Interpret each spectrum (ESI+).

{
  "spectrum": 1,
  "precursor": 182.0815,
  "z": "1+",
  "peaks": [[136.0762, 100, "C8H10NO+ loss of CH2O2"], [165.0549, 93, "C9H9O3+ loss of NH3"], [182.0819, 58, "C9H12NO3+ (precursor)"], [123.0441, 27, "C7H7O2+ loss of C2H5NO"], [147.0442, 19, "C9H7O2+ loss of H2O + NH3"], [119.0504, 15, "C8H7O+ loss of CH5NO2"], [137.0824, 8], [91.0570, 5], [166.0587, 3], [95.0514, 2]]
}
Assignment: Level 2: Tyrosine | C9H11NO3 | [M+H]+ | NC(Cc1ccc(O)cc1)C(=O)O. (Organic acids and derivatives > Carboxylic acids and derivatives). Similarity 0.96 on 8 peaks. tR 0.4 min.

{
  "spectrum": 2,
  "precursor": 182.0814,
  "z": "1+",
  "peaks": [[136.0762, 100, "C8H10NO+ loss of CH2O2"], [165.0553, 90, "C9H9O3+ loss of NH3"], [182.0815, 42, "C9H12NO3+ (precursor)"], [123.0438, 18, "C7H7O2+ loss of C2H5NO"], [147.0437, 15, "C9H7O2+ loss of H2O + NH3"], [119.0496, 14, "C8H7O+ loss of CH5NO2"], [137.0793, 11], [166.0615, 5], [91.0577, 4]]
}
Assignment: C9H11NO3, seen as [M+H]+. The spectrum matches Tyrosine, NC(Cc1ccc(O)cc1)C(=O)O (MSI level 2). Class: Carboxylic acids and derivatives. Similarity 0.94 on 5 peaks. tR 0.4 min.

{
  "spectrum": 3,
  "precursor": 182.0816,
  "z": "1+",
  "peaks": [[136.0765, 100, "C8H10NO+ loss of CH2O2"], [165.0552, 99, "C9H9O3+ loss of NH3"], [182.0830, 57, "C9H12NO3+ (precursor)"], [123.0438, 21, "C7H7O2+ loss of C2H5NO"], [147.0434, 15, "C9H7O2+ loss of H2O + NH3"], [119.0510, 12, "C8H7O+ loss of CH5NO2"], [137.0787, 6], [166.0596, 6], [95.0511, 3], [91.0549, 2]]
}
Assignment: [M+H]+ of Tyrosine (C9H11NO3); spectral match. NC(Cc1ccc(O)cc1)C(=O)O. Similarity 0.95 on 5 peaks. tR 0.4 min.

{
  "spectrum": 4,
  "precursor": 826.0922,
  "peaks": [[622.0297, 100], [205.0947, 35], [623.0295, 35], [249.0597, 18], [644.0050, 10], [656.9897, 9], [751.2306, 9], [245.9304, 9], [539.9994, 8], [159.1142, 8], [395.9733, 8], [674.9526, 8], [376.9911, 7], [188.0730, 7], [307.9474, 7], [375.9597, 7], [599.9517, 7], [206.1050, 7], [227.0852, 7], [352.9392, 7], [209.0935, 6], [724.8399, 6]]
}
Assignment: No annotation. tR 1.5 min.

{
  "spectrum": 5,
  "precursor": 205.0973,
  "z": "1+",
  "peaks": [[188.0712, 100, "C11H10NO2+ loss of NH3"], [146.0588, 27, "C9H8NO+ loss of C2H5NO"], [205.0974, 14, "C11H13N2O2+ (precursor)"], [159.0932, 10, "C10H11N2+ loss of CH2O2"], [189.0709, 8], [118.0624, 6], [144.0825, 5, "C10H10N+ loss of CH3NO2"], [147.0645, 4], [143.0709, 3], [170.0599, 3, "C11H8NO+ loss of H2O + NH3"]]
}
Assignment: Putatively Tryptophan (C11H12N2O2, [M+H]+): NC(Cc1c[nH]c2ccccc12)C(=O)O The spectrum does not separate it from O=C(O)CNCc1c[nH]c2ccccc12. Class: Organoheterocyclic compounds > Indoles and derivatives. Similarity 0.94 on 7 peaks. tR 1.3 min.

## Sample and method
Sample origin: Homo sapiens
Acquired on: maXis
Title: DrugMetabolism
Tags: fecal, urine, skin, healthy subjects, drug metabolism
